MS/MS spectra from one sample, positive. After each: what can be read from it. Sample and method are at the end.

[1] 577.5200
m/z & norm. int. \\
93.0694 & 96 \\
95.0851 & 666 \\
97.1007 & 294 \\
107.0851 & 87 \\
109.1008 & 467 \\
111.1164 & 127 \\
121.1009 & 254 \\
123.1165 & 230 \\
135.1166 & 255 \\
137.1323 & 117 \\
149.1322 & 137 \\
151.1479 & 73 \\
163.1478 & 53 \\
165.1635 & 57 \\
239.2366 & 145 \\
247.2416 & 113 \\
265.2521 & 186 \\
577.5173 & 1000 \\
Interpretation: Ion formula C37H69O4+; adduct and structure open. Likely class: Glycerolipids. (p = 1.00). tR 27.9 min.
Fragment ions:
577.5173 C37H69O4+ (precursor)
265.2521 C18H33O+
247.2416 C18H31+
239.2366 C16H31O+
165.1635 C12H21+
163.1478 C12H19+
151.1479 C11H19+
149.1322 C11H17+
137.1323 C10H17+
135.1166 C10H15+
123.1165 C9H15+
121.1009 C9H13+
111.1164 C8H15+
109.1008 C8H13+
107.0851 C8H11+
97.1007 C7H13+
95.0851 C7H11+
93.0694 C7H9+

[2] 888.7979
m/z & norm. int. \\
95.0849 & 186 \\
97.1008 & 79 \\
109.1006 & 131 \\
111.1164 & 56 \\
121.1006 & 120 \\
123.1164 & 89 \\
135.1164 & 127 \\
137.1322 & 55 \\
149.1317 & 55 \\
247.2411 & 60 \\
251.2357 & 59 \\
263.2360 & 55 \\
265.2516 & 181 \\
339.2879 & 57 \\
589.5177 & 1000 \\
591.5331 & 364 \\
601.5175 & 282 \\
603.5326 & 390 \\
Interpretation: Level 3: TG 53:3 | C56H102O6 | [M+NH4]+. tR 27.9 min.
Fragment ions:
603.5326 C39H71O4+
601.5175 C39H69O4+
591.5331 C38H71O4+
589.5177 C38H69O4+
339.2879 C21H39O3+
265.2516 C18H33O+
263.2360 C18H31O+
251.2357 C17H31O+
247.2411 C18H31+
149.1317 C11H17+
137.1322 C10H17+
135.1164 C10H15+
123.1164 C9H15+
121.1006 C9H13+
111.1164 C8H15+
109.1006 C8H13+
97.1008 C7H13+
95.0849 C7H11+

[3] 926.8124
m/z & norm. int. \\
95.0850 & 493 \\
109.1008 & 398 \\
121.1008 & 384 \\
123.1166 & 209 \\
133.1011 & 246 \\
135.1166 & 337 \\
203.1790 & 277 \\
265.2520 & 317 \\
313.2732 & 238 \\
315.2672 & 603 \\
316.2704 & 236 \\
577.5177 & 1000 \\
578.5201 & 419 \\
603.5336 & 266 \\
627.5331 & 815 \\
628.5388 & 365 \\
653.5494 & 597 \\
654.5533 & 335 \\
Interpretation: Level 3: TG 56:5 | C59H104O6 | [M+NH4]+. Sum composition; the individual chains are not resolved. tR 28.0 min.
Fragment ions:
653.5494 C43H73O4+
627.5331 C41H71O4+
603.5336 C39H71O4+
577.5177 C37H69O4+
315.2672 C22H35O+
313.2732 C19H37O3+
265.2520 C18H33O+
203.1790 C15H23+
135.1166 C10H15+
133.1011 C10H13+
123.1166 C9H15+
121.1008 C9H13+
109.1008 C8H13+
95.0850 C7H11+

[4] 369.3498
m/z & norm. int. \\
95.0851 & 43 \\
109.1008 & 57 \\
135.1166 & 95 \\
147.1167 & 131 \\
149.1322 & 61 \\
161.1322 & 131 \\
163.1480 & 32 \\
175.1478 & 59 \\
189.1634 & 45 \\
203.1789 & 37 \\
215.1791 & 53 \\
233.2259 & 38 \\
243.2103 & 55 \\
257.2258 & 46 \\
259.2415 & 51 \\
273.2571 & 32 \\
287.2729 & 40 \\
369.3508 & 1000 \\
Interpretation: Ion formula C27H45+; adduct and structure open. Likely class: Steroids and steroid derivatives. (p = 1.00). tR 28.1 min.
Fragment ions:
369.3508 C27H45+ (precursor)
287.2729 C21H35+ (C6H10 lost)
273.2571 C20H33+ (C7H12 lost)
259.2415 C19H31+
257.2258 C19H29+
243.2103 C18H27+
233.2259 C17H29+
215.1791 C16H23+
203.1789 C15H23+
189.1634 C14H21+
175.1478 C13H19+
163.1480 C12H19+
161.1322 C12H17+
149.1322 C11H17+
147.1167 C11H15+
135.1166 C10H15+
109.1008 C8H13+
95.0851 C7H11+

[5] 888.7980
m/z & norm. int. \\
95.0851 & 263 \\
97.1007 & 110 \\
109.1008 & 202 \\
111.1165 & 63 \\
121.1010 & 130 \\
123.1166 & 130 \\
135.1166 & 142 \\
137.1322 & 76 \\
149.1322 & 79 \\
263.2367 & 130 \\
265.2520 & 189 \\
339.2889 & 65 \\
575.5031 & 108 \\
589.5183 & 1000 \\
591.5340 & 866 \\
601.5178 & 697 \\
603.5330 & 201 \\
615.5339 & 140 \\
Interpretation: Level 3: TG 53:3 | C56H102O6 | [M+NH4]+. Sum composition; the individual chains are not resolved. tR 28.1 min.
Fragment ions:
615.5339 C40H71O4+
603.5330 C39H71O4+
601.5178 C39H69O4+
591.5340 C38H71O4+
589.5183 C38H69O4+
575.5031 C37H67O4+
339.2889 C21H39O3+
265.2520 C18H33O+
263.2367 C18H31O+
149.1322 C11H17+
137.1322 C10H17+
135.1166 C10H15+
123.1166 C9H15+
121.1010 C9H13+
111.1165 C8H15+
109.1008 C8H13+
97.1007 C7H13+
95.0851 C7H11+

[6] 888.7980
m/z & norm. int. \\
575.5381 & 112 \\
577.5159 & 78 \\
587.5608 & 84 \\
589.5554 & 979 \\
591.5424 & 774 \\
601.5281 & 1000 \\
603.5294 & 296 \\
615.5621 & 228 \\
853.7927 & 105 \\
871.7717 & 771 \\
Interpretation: Ion formula C56H106NO6+; adduct and structure open. (p = 0.99). tR 28.1 min.
Fragment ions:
871.7717 C56H103O6+ (NH3 lost)
589.5554 C39H73O3+
587.5608 C36H75O5+
577.5159 C37H69O4+
575.5381 C38H71O3+

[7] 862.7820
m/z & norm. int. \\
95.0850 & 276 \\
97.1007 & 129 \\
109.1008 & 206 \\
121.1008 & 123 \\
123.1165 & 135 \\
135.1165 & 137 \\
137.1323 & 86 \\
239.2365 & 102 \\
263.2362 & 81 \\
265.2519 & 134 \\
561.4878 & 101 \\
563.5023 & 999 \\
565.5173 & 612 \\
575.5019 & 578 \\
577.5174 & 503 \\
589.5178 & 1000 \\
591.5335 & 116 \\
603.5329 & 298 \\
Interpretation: triacylglycerol; TG 51:2; C54H100O6; [M+NH4]+. Sum composition; the individual chains are not resolved. tR 28.1 min.
Fragment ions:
603.5329 C39H71O4+
591.5335 C38H71O4+
589.5178 C38H69O4+
577.5174 C37H69O4+
575.5019 C37H67O4+
565.5173 C36H69O4+
563.5023 C36H67O4+
561.4878 C36H65O4+
265.2519 C18H33O+
263.2362 C18H31O+
239.2365 C16H31O+
137.1323 C10H17+
135.1165 C10H15+
123.1165 C9H15+
121.1008 C9H13+
109.1008 C8H13+
97.1007 C7H13+
95.0850 C7H11+

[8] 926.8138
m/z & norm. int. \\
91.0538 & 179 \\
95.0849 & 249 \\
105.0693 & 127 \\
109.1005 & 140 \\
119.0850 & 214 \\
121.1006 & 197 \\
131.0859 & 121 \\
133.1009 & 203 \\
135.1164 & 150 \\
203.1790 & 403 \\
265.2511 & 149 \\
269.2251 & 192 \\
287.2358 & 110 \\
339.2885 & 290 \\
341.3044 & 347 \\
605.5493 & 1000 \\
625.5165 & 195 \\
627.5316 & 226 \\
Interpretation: triacylglycerol; TG 56:5; C59H104O6; [M+NH4]+. tR 28.1 min.
Fragment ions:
627.5316 C41H71O4+
625.5165 C41H69O4+
605.5493 C39H73O4+
341.3044 C21H41O3+
339.2885 C21H39O3+
287.2358 C20H31O+
269.2251 C20H29+
265.2511 C18H33O+
203.1790 C15H23+
135.1164 C10H15+
133.1009 C10H13+
131.0859 C10H11+
121.1006 C9H13+
119.0850 C9H11+
109.1005 C8H13+
105.0693 C8H9+
95.0849 C7H11+
91.0538 C7H7+

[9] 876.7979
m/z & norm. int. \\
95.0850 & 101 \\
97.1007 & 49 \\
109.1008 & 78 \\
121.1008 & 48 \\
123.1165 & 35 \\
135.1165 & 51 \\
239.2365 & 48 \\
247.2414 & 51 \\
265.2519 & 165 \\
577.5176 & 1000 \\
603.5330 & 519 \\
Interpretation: [M+NH4]+ of TG 52:2, C55H102O6 (rule-based lipid annotation). tR 28.1 min.
Fragment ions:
603.5330 C39H71O4+
577.5176 C37H69O4+
265.2519 C18H33O+
247.2414 C18H31+
239.2365 C16H31O+
135.1165 C10H15+
121.1008 C9H13+
109.1008 C8H13+
97.1007 C7H13+
95.0850 C7H11+

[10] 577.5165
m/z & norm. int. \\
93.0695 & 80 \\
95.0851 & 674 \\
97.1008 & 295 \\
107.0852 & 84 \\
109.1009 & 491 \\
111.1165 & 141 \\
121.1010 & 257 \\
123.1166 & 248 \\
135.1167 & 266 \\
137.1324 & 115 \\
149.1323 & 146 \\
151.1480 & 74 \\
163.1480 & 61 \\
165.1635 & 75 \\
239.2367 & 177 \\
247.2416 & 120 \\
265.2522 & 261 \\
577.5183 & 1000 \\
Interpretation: Ion formula C37H69O4+; adduct and structure open. Likely class: Glycerolipids. (p = 1.00). tR 28.2 min.
Fragment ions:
577.5183 C37H69O4+ (precursor)
265.2522 C18H33O+
247.2416 C18H31+
239.2367 C16H31O+
165.1635 C12H21+
163.1480 C12H19+
151.1480 C11H19+
149.1323 C11H17+
137.1324 C10H17+
135.1167 C10H15+
123.1166 C9H15+
121.1010 C9H13+
111.1165 C8H15+
109.1009 C8H13+
107.0852 C8H11+
97.1008 C7H13+
95.0851 C7H11+
93.0695 C7H9+

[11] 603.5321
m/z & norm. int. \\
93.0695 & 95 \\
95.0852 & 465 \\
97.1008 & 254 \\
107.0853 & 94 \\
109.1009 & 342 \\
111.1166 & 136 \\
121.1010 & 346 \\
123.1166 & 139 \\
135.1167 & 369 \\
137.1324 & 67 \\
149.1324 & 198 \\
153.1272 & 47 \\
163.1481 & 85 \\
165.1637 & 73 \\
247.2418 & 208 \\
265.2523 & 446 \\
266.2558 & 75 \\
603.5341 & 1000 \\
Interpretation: Ion formula C39H71O4+; adduct and structure open. Likely class: Glycerolipids. (p = 1.00). tR 28.2 min.
Fragment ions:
603.5341 C39H71O4+ (precursor)
265.2523 C18H33O+
247.2418 C18H31+
165.1637 C12H21+
163.1481 C12H19+
153.1272 C10H17O+
149.1324 C11H17+
137.1324 C10H17+
135.1167 C10H15+
123.1166 C9H15+
121.1010 C9H13+
111.1166 C8H15+
109.1009 C8H13+
107.0853 C8H11+
97.1008 C7H13+
95.0852 C7H11+
93.0695 C7H9+

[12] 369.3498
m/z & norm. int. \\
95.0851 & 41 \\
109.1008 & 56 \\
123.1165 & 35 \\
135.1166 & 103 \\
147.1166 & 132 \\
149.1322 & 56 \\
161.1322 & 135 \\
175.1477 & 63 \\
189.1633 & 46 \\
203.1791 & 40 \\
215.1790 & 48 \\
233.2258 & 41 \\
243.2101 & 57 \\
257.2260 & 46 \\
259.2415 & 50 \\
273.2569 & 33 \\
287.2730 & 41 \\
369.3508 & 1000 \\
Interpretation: Ion formula C27H45+; adduct and structure open. Likely class: Steroids and steroid derivatives. (p = 1.00). tR 28.2 min.
Fragment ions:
369.3508 C27H45+ (precursor)
287.2730 C21H35+ (C6H10 lost)
273.2569 C20H33+ (C7H12 lost)
259.2415 C19H31+
257.2260 C19H29+
243.2101 C18H27+
233.2258 C17H29+
215.1790 C16H23+
203.1791 C15H23+
189.1633 C14H21+
175.1477 C13H19+
161.1322 C12H17+
149.1322 C11H17+
147.1166 C11H15+
135.1166 C10H15+
123.1165 C9H15+
109.1008 C8H13+
95.0851 C7H11+

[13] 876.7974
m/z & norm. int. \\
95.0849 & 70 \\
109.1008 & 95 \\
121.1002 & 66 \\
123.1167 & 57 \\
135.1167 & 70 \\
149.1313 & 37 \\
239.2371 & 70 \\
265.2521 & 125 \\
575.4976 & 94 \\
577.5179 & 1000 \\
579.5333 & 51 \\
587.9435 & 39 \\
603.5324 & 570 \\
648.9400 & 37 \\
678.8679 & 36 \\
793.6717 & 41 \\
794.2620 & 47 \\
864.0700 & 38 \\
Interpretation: Lipid: TG 52:2 (C55H102O6, [M+NH4]+). Only the total of carbons and double bonds is known. tR 28.3 min.
Fragment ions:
603.5324 C39H71O4+
579.5333 C37H71O4+
577.5179 C37H69O4+
265.2521 C18H33O+
239.2371 C16H31O+
135.1167 C10H15+
123.1167 C9H15+
121.1002 C9H13+
109.1008 C8H13+
95.0849 C7H11+

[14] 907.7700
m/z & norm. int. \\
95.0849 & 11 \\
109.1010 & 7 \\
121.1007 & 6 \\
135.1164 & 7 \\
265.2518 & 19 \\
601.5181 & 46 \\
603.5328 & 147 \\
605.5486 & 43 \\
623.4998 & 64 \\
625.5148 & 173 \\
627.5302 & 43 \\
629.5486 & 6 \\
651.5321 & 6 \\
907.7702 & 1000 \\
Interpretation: Ion C57H104NaO6+, likely [M+Na]+ of C57H104O6; structure open. Likely class: Glycerolipids. (p = 0.97). tR 28.3 min.
Fragment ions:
907.7702 C57H104NaO6+ (precursor)
627.5302 C39H72NaO4+
623.4998 C39H68NaO4+
601.5181 C39H69O4+
265.2518 C18H33O+
135.1164 C10H15+
109.1010 C8H13+
95.0849 C7H11+

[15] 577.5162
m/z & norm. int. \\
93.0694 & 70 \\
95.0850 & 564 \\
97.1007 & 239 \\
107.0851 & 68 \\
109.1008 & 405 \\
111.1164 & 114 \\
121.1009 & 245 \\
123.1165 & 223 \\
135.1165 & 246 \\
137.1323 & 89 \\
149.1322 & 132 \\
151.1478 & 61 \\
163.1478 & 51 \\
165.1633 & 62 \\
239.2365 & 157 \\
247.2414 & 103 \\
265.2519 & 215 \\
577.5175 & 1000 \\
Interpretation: Ion formula C37H69O4+; adduct and structure open. (p = 1.00). tR 28.3 min.
Fragment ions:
577.5175 C37H69O4+ (precursor)
265.2519 C18H33O+
247.2414 C18H31+
239.2365 C16H31O+
165.1633 C12H21+
163.1478 C12H19+
151.1478 C11H19+
149.1322 C11H17+
137.1323 C10H17+
135.1165 C10H15+
123.1165 C9H15+
121.1009 C9H13+
111.1164 C8H15+
109.1008 C8H13+
107.0851 C8H11+
97.1007 C7H13+
95.0850 C7H11+
93.0694 C7H9+

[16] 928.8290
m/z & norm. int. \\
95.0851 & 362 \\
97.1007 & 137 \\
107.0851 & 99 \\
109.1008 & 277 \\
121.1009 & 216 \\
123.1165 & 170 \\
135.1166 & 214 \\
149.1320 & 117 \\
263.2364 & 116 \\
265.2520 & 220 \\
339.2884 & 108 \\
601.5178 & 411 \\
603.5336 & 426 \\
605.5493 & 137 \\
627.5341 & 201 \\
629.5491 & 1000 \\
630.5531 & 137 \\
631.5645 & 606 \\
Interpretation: [M+NH4]+ of TG 56:4, C59H106O6 (rule-based lipid annotation). Sum composition; the individual chains are not resolved. tR 28.3 min.
Fragment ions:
631.5645 C41H75O4+
629.5491 C41H73O4+
627.5341 C41H71O4+
605.5493 C39H73O4+
603.5336 C39H71O4+
601.5178 C39H69O4+
339.2884 C21H39O3+
265.2520 C18H33O+
263.2364 C18H31O+
149.1320 C11H17+
135.1166 C10H15+
123.1165 C9H15+
121.1009 C9H13+
109.1008 C8H13+
107.0851 C8H11+
97.1007 C7H13+
95.0851 C7H11+

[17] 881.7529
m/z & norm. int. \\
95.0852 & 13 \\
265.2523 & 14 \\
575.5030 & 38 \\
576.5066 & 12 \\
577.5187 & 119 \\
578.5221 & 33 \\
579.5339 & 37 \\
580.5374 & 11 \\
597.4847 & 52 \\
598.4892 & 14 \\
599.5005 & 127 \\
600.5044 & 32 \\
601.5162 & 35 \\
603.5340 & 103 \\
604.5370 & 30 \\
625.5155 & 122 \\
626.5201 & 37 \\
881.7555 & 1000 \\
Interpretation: Ion C55H102NaO6+, likely [M+Na]+ of C55H102O6; structure open. Likely class: Glycerolipids. (p = 0.96). tR 28.4 min.
Fragment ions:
881.7555 C55H102NaO6+ (precursor)
625.5155 C39H70NaO4+
603.5340 C39H71O4+
597.4847 C37H66NaO4+
579.5339 C37H71O4+
577.5187 C37H69O4+
575.5030 C37H67O4+
265.2523 C18H33O+
95.0852 C7H11+

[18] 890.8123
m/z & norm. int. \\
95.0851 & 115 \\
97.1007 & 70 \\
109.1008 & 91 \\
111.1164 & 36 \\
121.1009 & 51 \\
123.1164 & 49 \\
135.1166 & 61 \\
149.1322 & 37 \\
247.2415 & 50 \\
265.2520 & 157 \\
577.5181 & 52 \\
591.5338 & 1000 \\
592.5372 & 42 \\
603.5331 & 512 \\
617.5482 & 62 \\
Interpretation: [M+NH4]+ of TG 53:2, C56H104O6 (rule-based lipid annotation). tR 28.4 min.
Fragment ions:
617.5482 C40H73O4+
603.5331 C39H71O4+
591.5338 C38H71O4+
577.5181 C37H69O4+
265.2520 C18H33O+
247.2415 C18H31+
135.1166 C10H15+
123.1164 C9H15+
121.1009 C9H13+
109.1008 C8H13+
97.1007 C7H13+
95.0851 C7H11+

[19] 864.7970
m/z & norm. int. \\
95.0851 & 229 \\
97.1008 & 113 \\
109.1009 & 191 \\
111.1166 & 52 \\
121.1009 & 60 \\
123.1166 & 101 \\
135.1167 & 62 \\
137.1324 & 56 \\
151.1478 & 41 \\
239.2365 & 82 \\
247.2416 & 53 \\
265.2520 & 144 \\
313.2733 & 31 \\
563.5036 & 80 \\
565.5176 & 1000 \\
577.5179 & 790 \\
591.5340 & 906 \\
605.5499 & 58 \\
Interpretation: Lipid: TG 51:1 (C54H102O6, [M+NH4]+). tR 28.4 min.
Fragment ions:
605.5499 C39H73O4+
591.5340 C38H71O4+
577.5179 C37H69O4+
565.5176 C36H69O4+
563.5036 C36H67O4+
265.2520 C18H33O+
247.2416 C18H31+
239.2365 C16H31O+
151.1478 C11H19+
137.1324 C10H17+
135.1167 C10H15+
123.1166 C9H15+
121.1009 C9H13+
111.1166 C8H15+
109.1009 C8H13+
97.1008 C7H13+
95.0851 C7H11+

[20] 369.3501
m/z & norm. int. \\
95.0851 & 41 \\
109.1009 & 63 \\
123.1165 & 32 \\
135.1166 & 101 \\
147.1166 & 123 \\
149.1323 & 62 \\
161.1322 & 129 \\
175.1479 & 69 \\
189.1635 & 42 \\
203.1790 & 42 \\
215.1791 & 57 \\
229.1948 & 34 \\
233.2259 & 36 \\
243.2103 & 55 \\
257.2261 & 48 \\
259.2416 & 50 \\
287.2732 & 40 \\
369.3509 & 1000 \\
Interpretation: Ion formula C27H45+; adduct and structure open. Likely class: Steroids and steroid derivatives. (p = 1.00). tR 28.4 min.
Fragment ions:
369.3509 C27H45+ (precursor)
287.2732 C21H35+ (C6H10 lost)
259.2416 C19H31+
257.2261 C19H29+
243.2103 C18H27+
233.2259 C17H29+
229.1948 C17H25+
215.1791 C16H23+
203.1790 C15H23+
189.1635 C14H21+
175.1479 C13H19+
161.1322 C12H17+
149.1323 C11H17+
147.1166 C11H15+
135.1166 C10H15+
123.1165 C9H15+
109.1009 C8H13+
95.0851 C7H11+

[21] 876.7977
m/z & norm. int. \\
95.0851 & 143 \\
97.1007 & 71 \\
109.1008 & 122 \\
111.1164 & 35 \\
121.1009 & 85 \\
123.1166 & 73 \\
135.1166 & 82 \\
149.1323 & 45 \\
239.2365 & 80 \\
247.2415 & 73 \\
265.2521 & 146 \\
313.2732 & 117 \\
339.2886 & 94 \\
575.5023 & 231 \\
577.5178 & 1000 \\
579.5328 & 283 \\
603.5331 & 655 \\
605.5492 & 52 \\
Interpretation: triacylglycerol; TG 52:2; C55H102O6; [M+NH4]+. Only the total of carbons and double bonds is known. tR 28.5 min.
Fragment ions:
605.5492 C39H73O4+
603.5331 C39H71O4+
579.5328 C37H71O4+
577.5178 C37H69O4+
575.5023 C37H67O4+
339.2886 C21H39O3+
313.2732 C19H37O3+
265.2521 C18H33O+
247.2415 C18H31+
239.2365 C16H31O+
149.1323 C11H17+
135.1166 C10H15+
123.1166 C9H15+
121.1009 C9H13+
109.1008 C8H13+
97.1007 C7H13+
95.0851 C7H11+

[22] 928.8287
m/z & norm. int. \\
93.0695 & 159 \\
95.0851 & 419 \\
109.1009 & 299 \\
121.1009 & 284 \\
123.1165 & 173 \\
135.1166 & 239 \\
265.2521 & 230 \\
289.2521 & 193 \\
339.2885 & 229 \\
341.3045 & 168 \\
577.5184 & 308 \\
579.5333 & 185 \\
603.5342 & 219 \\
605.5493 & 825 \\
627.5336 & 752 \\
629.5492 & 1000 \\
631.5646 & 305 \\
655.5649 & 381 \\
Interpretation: [M+NH4]+ of TG 56:4, C59H106O6 (rule-based lipid annotation). tR 28.5 min.
Fragment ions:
655.5649 C43H75O4+
631.5646 C41H75O4+
629.5492 C41H73O4+
627.5336 C41H71O4+
605.5493 C39H73O4+
603.5342 C39H71O4+
579.5333 C37H71O4+
577.5184 C37H69O4+
341.3045 C21H41O3+
339.2885 C21H39O3+
289.2521 C20H33O+
265.2521 C18H33O+
135.1166 C10H15+
123.1165 C9H15+
121.1009 C9H13+
109.1009 C8H13+
95.0851 C7H11+
93.0695 C7H9+

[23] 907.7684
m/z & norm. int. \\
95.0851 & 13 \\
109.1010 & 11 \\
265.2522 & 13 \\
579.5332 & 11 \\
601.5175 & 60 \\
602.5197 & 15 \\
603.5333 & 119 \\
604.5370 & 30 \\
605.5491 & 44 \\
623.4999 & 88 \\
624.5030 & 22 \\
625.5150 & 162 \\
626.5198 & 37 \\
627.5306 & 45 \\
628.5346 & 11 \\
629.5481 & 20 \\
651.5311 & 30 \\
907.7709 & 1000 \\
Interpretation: Ion C57H104NaO6+, likely [M+Na]+ of C57H104O6; structure open. Likely class: Glycerolipids. (p = 0.98). tR 28.5 min.
Fragment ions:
907.7709 C57H104NaO6+ (precursor)
651.5311 C41H72NaO4+
623.4999 C39H68NaO4+
265.2522 C18H33O+
109.1010 C8H13+
95.0851 C7H11+

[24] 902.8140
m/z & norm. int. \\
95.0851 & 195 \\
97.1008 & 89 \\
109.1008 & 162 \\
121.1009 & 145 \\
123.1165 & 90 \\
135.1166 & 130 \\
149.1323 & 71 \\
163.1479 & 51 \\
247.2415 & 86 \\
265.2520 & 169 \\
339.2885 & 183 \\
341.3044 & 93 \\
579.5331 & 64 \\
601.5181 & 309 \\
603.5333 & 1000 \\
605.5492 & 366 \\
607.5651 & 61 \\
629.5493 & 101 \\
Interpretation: triacylglycerol; TG 54:3; C57H104O6; [M+NH4]+. tR 28.5 min.
Fragment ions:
629.5493 C41H73O4+
607.5651 C39H75O4+
605.5492 C39H73O4+
603.5333 C39H71O4+
601.5181 C39H69O4+
579.5331 C37H71O4+
341.3044 C21H41O3+
339.2885 C21H39O3+
265.2520 C18H33O+
247.2415 C18H31+
163.1479 C12H19+
149.1323 C11H17+
135.1166 C10H15+
123.1165 C9H15+
121.1009 C9H13+
109.1008 C8H13+
97.1008 C7H13+
95.0851 C7H11+

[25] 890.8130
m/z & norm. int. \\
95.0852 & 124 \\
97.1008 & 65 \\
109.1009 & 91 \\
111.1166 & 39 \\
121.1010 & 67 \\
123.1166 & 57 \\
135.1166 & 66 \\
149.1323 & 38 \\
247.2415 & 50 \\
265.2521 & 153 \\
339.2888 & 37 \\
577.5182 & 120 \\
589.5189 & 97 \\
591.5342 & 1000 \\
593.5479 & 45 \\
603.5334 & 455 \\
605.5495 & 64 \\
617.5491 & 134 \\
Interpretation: [M+NH4]+ of TG 53:2, C56H104O6 (rule-based lipid annotation). Sum composition; the individual chains are not resolved. tR 28.5 min.
Fragment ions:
617.5491 C40H73O4+
605.5495 C39H73O4+
603.5334 C39H71O4+
593.5479 C38H73O4+
591.5342 C38H71O4+
589.5189 C38H69O4+
577.5182 C37H69O4+
265.2521 C18H33O+
247.2415 C18H31+
135.1166 C10H15+
123.1166 C9H15+
121.1010 C9H13+
109.1009 C8H13+
97.1008 C7H13+
95.0852 C7H11+

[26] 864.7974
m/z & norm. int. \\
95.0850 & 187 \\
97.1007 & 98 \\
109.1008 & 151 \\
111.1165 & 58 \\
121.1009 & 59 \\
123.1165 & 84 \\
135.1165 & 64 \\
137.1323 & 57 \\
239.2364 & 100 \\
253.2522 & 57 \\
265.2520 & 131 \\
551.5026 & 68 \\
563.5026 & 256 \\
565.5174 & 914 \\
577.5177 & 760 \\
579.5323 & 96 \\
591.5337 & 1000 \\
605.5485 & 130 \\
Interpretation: Lipid: TG 51:1 (C54H102O6, [M+NH4]+). Only the total of carbons and double bonds is known. tR 28.5 min.
Fragment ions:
605.5485 C39H73O4+
591.5337 C38H71O4+
579.5323 C37H71O4+
577.5177 C37H69O4+
565.5174 C36H69O4+
563.5026 C36H67O4+
551.5026 C35H67O4+
265.2520 C18H33O+
253.2522 C17H33O+
239.2364 C16H31O+
137.1323 C10H17+
135.1165 C10H15+
123.1165 C9H15+
121.1009 C9H13+
111.1165 C8H15+
109.1008 C8H13+
97.1007 C7H13+
95.0850 C7H11+

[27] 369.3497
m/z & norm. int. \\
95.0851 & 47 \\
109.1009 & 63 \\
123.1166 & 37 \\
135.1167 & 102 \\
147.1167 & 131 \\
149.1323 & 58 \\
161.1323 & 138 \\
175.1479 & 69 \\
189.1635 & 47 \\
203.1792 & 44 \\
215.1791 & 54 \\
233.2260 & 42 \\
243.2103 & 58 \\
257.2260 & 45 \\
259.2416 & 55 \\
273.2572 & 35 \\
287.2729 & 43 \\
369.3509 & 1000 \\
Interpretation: Ion formula C27H45+; adduct and structure open. (p = 1.00). tR 28.6 min.
Fragment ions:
369.3509 C27H45+ (precursor)
287.2729 C21H35+ (C6H10 lost)
273.2572 C20H33+ (C7H12 lost)
259.2416 C19H31+
257.2260 C19H29+
243.2103 C18H27+
233.2260 C17H29+
215.1791 C16H23+
203.1792 C15H23+
189.1635 C14H21+
175.1479 C13H19+
161.1323 C12H17+
149.1323 C11H17+
147.1167 C11H15+
135.1167 C10H15+
123.1166 C9H15+
109.1009 C8H13+
95.0851 C7H11+

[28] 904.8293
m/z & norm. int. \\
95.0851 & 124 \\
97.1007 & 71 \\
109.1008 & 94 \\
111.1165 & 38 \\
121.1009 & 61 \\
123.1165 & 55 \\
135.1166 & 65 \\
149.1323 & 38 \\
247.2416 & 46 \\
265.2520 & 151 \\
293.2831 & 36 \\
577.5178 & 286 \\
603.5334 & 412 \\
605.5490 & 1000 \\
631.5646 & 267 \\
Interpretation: Level 3: TG 54:2 | C57H106O6 | [M+NH4]+. Sum composition; the individual chains are not resolved. tR 28.7 min.
Fragment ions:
631.5646 C41H75O4+
605.5490 C39H73O4+
603.5334 C39H71O4+
577.5178 C37H69O4+
265.2520 C18H33O+
247.2416 C18H31+
135.1166 C10H15+
123.1165 C9H15+
121.1009 C9H13+
109.1008 C8H13+
97.1007 C7H13+
95.0851 C7H11+

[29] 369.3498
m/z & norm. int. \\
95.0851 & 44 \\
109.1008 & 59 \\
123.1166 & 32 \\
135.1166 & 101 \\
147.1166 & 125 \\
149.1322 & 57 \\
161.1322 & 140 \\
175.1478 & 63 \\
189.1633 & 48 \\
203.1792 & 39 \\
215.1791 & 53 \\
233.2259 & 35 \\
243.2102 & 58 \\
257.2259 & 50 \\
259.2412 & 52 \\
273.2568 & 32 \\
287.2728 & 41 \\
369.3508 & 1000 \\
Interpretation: Ion formula C27H45+; adduct and structure open. Likely class: Steroids and steroid derivatives. (p = 1.00). tR 28.7 min.
Fragment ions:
369.3508 C27H45+ (precursor)
287.2728 C21H35+ (C6H10 lost)
273.2568 C20H33+ (C7H12 lost)
259.2412 C19H31+
257.2259 C19H29+
243.2102 C18H27+
233.2259 C17H29+
215.1791 C16H23+
203.1792 C15H23+
189.1633 C14H21+
175.1478 C13H19+
161.1322 C12H17+
149.1322 C11H17+
147.1166 C11H15+
135.1166 C10H15+
123.1166 C9H15+
109.1008 C8H13+
95.0851 C7H11+

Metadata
Instrument: LTQ Velos ETD
Run type: pooled QC
Method: LC-MS/MS lipidomics positive mode
Data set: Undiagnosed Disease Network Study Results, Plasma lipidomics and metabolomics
